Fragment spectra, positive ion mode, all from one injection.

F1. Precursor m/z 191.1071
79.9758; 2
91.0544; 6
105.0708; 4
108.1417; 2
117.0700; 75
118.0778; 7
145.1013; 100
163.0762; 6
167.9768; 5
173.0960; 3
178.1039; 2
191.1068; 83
The ion is C12H15O2+. May be an in-source fragment. Retention 179 s.
Annotated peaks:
  m/z 191.1068 C12H15O2+ (precursor)
  m/z 163.0762 C10H11O2+ loss of C2H4
  m/z 145.1013 C11H13+ loss of CH2O2
  m/z 117.0700 C9H9+ loss of C3H6O2
  m/z 91.0544 C7H7+

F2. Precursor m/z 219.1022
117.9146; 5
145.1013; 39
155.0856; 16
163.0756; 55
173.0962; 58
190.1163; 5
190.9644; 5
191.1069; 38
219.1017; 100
The ion is C13H15O3+. Class: Phenylpropanoic acids. Retention 182 s.
Chance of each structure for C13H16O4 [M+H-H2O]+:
  30% Ibuprofen carboxy acid, CC(Cc1ccc(C(C)C(=O)O)cc1)C(=O)O
  70% none of these
Annotated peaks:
  m/z 219.1017 C13H15O3+ (precursor)
  m/z 191.1069 C12H15O2+ loss of CO
  m/z 173.0962 C12H13O+ loss of CH2O2
  m/z 163.0756 C10H11O2+ loss of C3H4O
  m/z 155.0856 C12H11+ loss of CH2O2 + H2O
  m/z 145.1013 C11H13+ loss of C2H2O3

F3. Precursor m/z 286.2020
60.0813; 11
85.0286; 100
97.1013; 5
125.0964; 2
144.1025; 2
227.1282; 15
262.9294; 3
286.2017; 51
The ion is C15H28NO4+. Class: Fatty Acyls. Retention 185 s.
Annotated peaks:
  m/z 286.2017 C15H28NO4+ (precursor)
  m/z 227.1282 C12H19O4+ loss of C3H9N
  m/z 97.1013 C7H13+
  m/z 85.0286 C4H5O2+
  m/z 60.0813 C3H10N+

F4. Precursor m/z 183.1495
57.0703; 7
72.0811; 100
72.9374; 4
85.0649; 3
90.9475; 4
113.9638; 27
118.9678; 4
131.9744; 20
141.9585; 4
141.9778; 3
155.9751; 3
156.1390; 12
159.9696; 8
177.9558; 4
Ion C10H19N2O+, likely [M+H]+ of C10H18N2O; structure open. Retention 188 s.
Annotated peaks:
  m/z 156.1390 C9H18NO+ loss of HCN
  m/z 72.0811 C4H10N+
  m/z 57.0703 C4H9+

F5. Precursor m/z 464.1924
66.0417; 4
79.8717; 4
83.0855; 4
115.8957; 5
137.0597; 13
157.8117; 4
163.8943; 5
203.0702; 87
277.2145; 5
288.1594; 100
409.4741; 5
Ion C23H30NO9+, likely [M+H]+ of C23H29NO9; structure open. Class: Organooxygen compounds. Retention 199 s.
Chance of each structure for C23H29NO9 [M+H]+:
  21% COc1cc(C=CC=CC(=O)N2CCCCC2)ccc1OC1OC(C(=O)O)C(O)C(O)C1O (in silico)
  3% COc1ccc(C=CC=CC(=O)N2CCCCC2)cc1OC1OC(C(=O)O)C(O)C(O)C1O (in silico)
  76% none of these
Annotated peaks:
  m/z 288.1594 C17H22NO3+
  m/z 203.0702 C12H11O3+
  m/z 137.0597 C8H9O2+
  m/z 83.0855 C6H11+

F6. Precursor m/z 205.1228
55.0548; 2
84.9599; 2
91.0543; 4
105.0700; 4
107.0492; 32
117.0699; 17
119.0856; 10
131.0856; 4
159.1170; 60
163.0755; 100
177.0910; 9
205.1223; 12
The ion is C13H17O2+. Retention 199 s.
Annotated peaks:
  m/z 205.1223 C13H17O2+ (precursor)
  m/z 177.0910 C11H13O2+ loss of C2H4
  m/z 163.0755 C10H11O2+ loss of C3H6
  m/z 159.1170 C12H15+ loss of CH2O2
  m/z 131.0856 C10H11+ loss of C3H6O2
  m/z 119.0856 C9H11+ loss of C4H6O2
  m/z 117.0699 C9H9+ loss of C4H8O2
  m/z 107.0492 C7H7O+ loss of C6H10O
  m/z 91.0543 C7H7+

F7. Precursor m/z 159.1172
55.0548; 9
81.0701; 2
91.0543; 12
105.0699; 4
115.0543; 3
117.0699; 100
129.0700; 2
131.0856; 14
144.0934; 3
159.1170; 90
The ion is C12H15+. May be an in-source fragment. Retention 200 s.
Annotated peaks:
  m/z 159.1170 C12H15+ (precursor)
  m/z 131.0856 C10H11+ loss of C2H4
  m/z 117.0699 C9H9+ loss of C3H6
  m/z 91.0543 C7H7+ loss of C5H8
  m/z 55.0548 C4H7+

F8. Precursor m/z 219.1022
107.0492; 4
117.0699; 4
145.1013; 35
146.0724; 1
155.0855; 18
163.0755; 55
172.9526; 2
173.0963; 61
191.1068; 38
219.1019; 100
The ion is C13H15O3+. Retention 204 s.
Chance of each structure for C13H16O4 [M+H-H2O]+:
  30% Ibuprofen carboxy acid, CC(Cc1ccc(C(C)C(=O)O)cc1)C(=O)O
  70% none of these
Annotated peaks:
  m/z 219.1019 C13H15O3+ (precursor)
  m/z 191.1068 C12H15O2+ loss of CO
  m/z 173.0963 C12H13O+ loss of CH2O2
  m/z 163.0755 C10H11O2+ loss of C3H4O
  m/z 155.0855 C12H11+ loss of CH2O2 + H2O
  m/z 145.1013 C11H13+ loss of C2H2O3
  m/z 117.0699 C9H9+
  m/z 107.0492 C7H7O+

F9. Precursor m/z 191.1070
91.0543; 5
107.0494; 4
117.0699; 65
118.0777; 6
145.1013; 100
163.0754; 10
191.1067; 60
The ion is C12H15O2+. May be an in-source fragment. Retention 204 s.
Annotated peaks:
  m/z 191.1067 C12H15O2+ (precursor)
  m/z 163.0754 C10H11O2+ loss of C2H4
  m/z 145.1013 C11H13+ loss of CH2O2
  m/z 117.0699 C9H9+ loss of C3H6O2
  m/z 107.0494 C7H7O+ loss of C5H8O
  m/z 91.0543 C7H7+

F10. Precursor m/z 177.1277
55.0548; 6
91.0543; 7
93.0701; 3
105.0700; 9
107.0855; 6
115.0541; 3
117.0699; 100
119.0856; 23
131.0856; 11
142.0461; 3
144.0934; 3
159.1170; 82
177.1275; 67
The ion is C12H17O+. Retention 206 s.
Annotated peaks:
  m/z 177.1275 C12H17O+ (precursor)
  m/z 159.1170 C12H15+ loss of H2O
  m/z 131.0856 C10H11+ loss of C2H6O
  m/z 119.0856 C9H11+ loss of C3H6O
  m/z 117.0699 C9H9+ loss of C3H8O
  m/z 107.0855 C8H11+ loss of C4H6O
  m/z 105.0700 C8H9+ loss of C4H8O
  m/z 91.0543 C7H7+ loss of C5H10O
  m/z 55.0548 C4H7+

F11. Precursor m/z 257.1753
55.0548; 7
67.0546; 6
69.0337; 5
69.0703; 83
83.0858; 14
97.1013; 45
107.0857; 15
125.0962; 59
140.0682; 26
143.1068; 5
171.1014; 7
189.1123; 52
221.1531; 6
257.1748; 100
The ion is C14H25O4+. Retention 230 s.
Annotated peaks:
  m/z 257.1748 C14H25O4+ (precursor)
  m/z 221.1531 C14H21O2+ loss of 2 H2O
  m/z 189.1123 C9H17O4+ loss of C5H8
  m/z 171.1014 C9H15O3+ loss of C5H10O
  m/z 143.1068 C8H15O2+
  m/z 125.0962 C8H13O+
  m/z 107.0857 C8H11+
  m/z 97.1013 C7H13+
  m/z 83.0858 C6H11+
  m/z 69.0703 C5H9+
  m/z 69.0337 C4H5O+
  m/z 67.0546 C5H7+
  m/z 55.0548 C4H7+

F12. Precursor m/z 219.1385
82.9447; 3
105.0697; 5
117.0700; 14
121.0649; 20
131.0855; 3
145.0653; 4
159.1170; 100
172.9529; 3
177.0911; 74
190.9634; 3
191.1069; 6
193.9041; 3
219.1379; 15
The ion is C14H19O2+. Retention 238 s.
Annotated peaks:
  m/z 219.1379 C14H19O2+ (precursor)
  m/z 191.1069 C12H15O2+ loss of C2H4
  m/z 177.0911 C11H13O2+ loss of C3H6
  m/z 159.1170 C12H15+ loss of C2H4O2
  m/z 145.0653 C10H9O+ loss of C4H10O
  m/z 121.0649 C8H9O+ loss of C6H10O
  m/z 117.0700 C9H9+
  m/z 105.0697 C8H9+

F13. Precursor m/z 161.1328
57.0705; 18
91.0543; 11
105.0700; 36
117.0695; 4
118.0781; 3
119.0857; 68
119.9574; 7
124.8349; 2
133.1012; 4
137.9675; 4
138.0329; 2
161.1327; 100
The ion is C12H17+. Retention 240 s.
Annotated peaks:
  m/z 161.1327 C12H17+ (precursor)
  m/z 133.1012 C10H13+ loss of C2H4
  m/z 119.0857 C9H11+ loss of C3H6
  m/z 117.0695 C9H9+ loss of C3H8
  m/z 105.0700 C8H9+ loss of C4H8
  m/z 91.0543 C7H7+ loss of C5H10
  m/z 57.0705 C4H9+

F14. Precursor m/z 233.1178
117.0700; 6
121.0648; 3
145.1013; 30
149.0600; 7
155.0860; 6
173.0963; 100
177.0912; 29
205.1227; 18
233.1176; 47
Level 3: related to the [M+H-H2O]+ ion of Ibuprofen carboxy acid, CC(Cc1ccc(C(C)C(=O)O)cc1)C(=O)O, with +CH2 (+14.0157 Da). (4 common, 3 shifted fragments) Ion formula C14H17O3+. Most simply one more CH2 (methylated form or homolog), position undetermined. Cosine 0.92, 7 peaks. Retention 240 s.
Annotated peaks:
  m/z 233.1176 C14H17O3+ (precursor)
  m/z 205.1227 C13H17O2+ loss of CO
  m/z 177.0912 C11H13O2+ loss of C3H4O
  m/z 173.0963 C12H13O+ loss of C2H4O2
  m/z 155.0860 C12H11+ loss of C2H6O3
  m/z 145.1013 C11H13+ loss of C3H4O3
  m/z 121.0648 C8H9O+
  m/z 117.0700 C9H9+

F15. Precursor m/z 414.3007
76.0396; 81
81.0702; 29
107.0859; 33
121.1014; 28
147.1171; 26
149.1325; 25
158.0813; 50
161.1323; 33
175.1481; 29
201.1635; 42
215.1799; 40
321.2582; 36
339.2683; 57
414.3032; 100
Level 2: Glycoursodeoxycholic acid | C26H43NO5 | [M+H-2H2O]+ | CC(CCC(=O)NCC(=O)O)C1CCC2C3C(O)CC4CC(O)CCC4(C)C3CCC12C Ambiguous: glycodeoxycholic acid (CC(CCC(=O)NCC(=O)O)C1CCC2C3CCC4CC(O)CCC4(C)C3CC(O)C12C) fits too. Retention 258 s.
Annotated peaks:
  m/z 414.3032 C26H40NO3+ (precursor)
  m/z 339.2683 C24H35O+ loss of C2H5NO2
  m/z 321.2582 C24H33+ loss of C2H7NO3
  m/z 215.1799 C16H23+
  m/z 201.1635 C15H21+
  m/z 175.1481 C13H19+
  m/z 161.1323 C12H17+
  m/z 158.0813 C7H12NO3+
  m/z 149.1325 C11H17+
  m/z 147.1171 C11H15+
  m/z 121.1014 C9H13+
  m/z 107.0859 C8H11+
  m/z 81.0702 C6H9+
  m/z 76.0396 C2H6NO2+

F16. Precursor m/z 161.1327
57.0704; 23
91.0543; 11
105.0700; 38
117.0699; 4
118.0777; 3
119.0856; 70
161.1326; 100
The ion is C12H17+. Retention 287 s.
Annotated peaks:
  m/z 161.1326 C12H17+ (precursor)
  m/z 119.0856 C9H11+ loss of C3H6
  m/z 117.0699 C9H9+ loss of C3H8
  m/z 105.0700 C8H9+ loss of C4H8
  m/z 91.0543 C7H7+ loss of C5H10
  m/z 57.0704 C4H9+

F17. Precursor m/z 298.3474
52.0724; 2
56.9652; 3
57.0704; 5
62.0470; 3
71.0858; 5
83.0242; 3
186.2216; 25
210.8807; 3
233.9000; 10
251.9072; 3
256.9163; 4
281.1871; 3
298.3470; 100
The ion is C20H44N+. Retention 314 s.
Annotated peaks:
  m/z 298.3470 C20H44N+ (precursor)
  m/z 186.2216 C12H28N+
  m/z 71.0858 C5H11+
  m/z 57.0704 C4H9+

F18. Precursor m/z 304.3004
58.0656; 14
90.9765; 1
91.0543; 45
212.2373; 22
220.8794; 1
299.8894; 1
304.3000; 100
The ion is C21H38N+. Retention 326 s.
Annotated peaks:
  m/z 304.3000 C21H38N+ (precursor)
  m/z 212.2373 C14H30N+ loss of C7H8
  m/z 91.0543 C7H7+
  m/z 58.0656 C3H8N+

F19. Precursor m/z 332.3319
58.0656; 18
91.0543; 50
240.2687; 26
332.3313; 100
The ion is C23H42N+. Retention 342 s.
Annotated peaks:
  m/z 332.3313 C23H42N+ (precursor)
  m/z 240.2687 C16H34N+ loss of C7H8
  m/z 91.0543 C7H7+
  m/z 58.0656 C3H8N+

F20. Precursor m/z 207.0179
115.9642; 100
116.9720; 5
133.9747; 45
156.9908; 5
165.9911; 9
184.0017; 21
No annotation. Retention 388 s.

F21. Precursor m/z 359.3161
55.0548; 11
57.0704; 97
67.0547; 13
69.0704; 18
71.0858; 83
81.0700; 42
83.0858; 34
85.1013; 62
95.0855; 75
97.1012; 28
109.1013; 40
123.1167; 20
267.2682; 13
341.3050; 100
Lipid MG 18:0 (C21H42O4, [M+H]+), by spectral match. Retention 413 s.
Annotated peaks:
  m/z 341.3050 C21H41O3+ loss of H2O
  m/z 267.2682 C18H35O+ loss of C3H8O3
  m/z 123.1167 C9H15+
  m/z 109.1013 C8H13+
  m/z 97.1012 C7H13+
  m/z 95.0855 C7H11+
  m/z 85.1013 C6H13+
  m/z 83.0858 C6H11+
  m/z 81.0700 C6H9+
  m/z 71.0858 C5H11+
  m/z 69.0704 C5H9+
  m/z 67.0547 C5H7+
  m/z 57.0704 C4H9+
  m/z 55.0548 C4H7+

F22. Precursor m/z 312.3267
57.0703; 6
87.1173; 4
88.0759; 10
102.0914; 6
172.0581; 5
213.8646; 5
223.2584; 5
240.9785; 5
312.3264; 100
Ion C20H42NO+, likely [M+H]+ of C20H41NO; structure open. Retention 441 s.
Chance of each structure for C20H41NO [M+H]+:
  45% 4-hexadecylmorpholine, CCCCCCCCCCCCCCCCN1CCOCC1
  6% Icosanamide, CCCCCCCCCCCCCCCCCCCC(N)=O
  49% none of these
Annotated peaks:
  m/z 312.3264 C20H42NO+ (precursor)
  m/z 102.0914 C5H12NO+
  m/z 88.0759 C4H10NO+
  m/z 87.1173 C6H15+
  m/z 57.0703 C4H9+

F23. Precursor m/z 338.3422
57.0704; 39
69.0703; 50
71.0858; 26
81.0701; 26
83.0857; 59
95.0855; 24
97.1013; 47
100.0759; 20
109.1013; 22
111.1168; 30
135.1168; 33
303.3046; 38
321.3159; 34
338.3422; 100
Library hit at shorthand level: FA 22:1 amide | C22H43NO | [M+H]+. Retention 453 s.
Annotated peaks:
  m/z 338.3422 C22H44NO+ (precursor)
  m/z 321.3159 C22H41O+ loss of NH3
  m/z 303.3046 C22H39+ loss of H2O + NH3
  m/z 135.1168 C10H15+
  m/z 111.1168 C8H15+
  m/z 109.1013 C8H13+
  m/z 100.0759 C5H10NO+
  m/z 97.1013 C7H13+
  m/z 95.0855 C7H11+
  m/z 83.0857 C6H11+
  m/z 81.0701 C6H9+
  m/z 71.0858 C5H11+
  m/z 69.0703 C5H9+
  m/z 57.0704 C4H9+

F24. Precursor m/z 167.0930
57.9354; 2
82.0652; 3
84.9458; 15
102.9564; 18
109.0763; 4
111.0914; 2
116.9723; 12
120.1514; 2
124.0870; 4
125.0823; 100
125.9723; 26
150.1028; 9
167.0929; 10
The ion is C7H11N4O+. Retention 467 s.
Chance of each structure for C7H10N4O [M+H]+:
  9% CC(=O)Nc1nc(C)nc(C)n1 (in silico)
  5% N-(4-amino-2-methylpyrimidin-5-yl)acetamide, CC(=O)Nc1cnc(C)nc1N
  5% N-(2-amino-6-methylpyrimidin-4-yl)acetamide, CC(=O)Nc1cc(C)nc(N)n1
  81% none of these
Annotated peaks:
  m/z 167.0929 C7H11N4O+ (precursor)
  m/z 125.0823 C5H9N4+ loss of C2H2O
  m/z 109.0763 C6H9N2+ loss of CH2N2O

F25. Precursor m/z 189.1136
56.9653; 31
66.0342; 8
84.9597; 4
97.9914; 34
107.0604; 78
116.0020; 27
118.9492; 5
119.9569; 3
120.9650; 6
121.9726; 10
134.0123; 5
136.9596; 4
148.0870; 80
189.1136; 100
The ion is C10H13N4+. Retention 614 s.
Annotated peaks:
  m/z 189.1136 C10H13N4+ (precursor)
  m/z 148.0870 C8H10N3+ loss of C2H3N
  m/z 107.0604 C6H7N2+ loss of C4H6N2
  m/z 66.0342 C4H4N+

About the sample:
Organism or sample type: Homo sapiens
Mass spectrometer: Q Exactive
Study design: Pilot metabolomics of people with rheumatoid arthritis on a diet intervention. Feces, blood plasma and blood serum were sampled before (day -14), at start (day 0) and after (day +14) the diet.
Run details: clinical group: rheumatoid arthritis; time: day 0 of diet; treatment: Rox diet; material: blood plasma
Data set: Pilot Data - Human Rheumatoid arthritis
Repository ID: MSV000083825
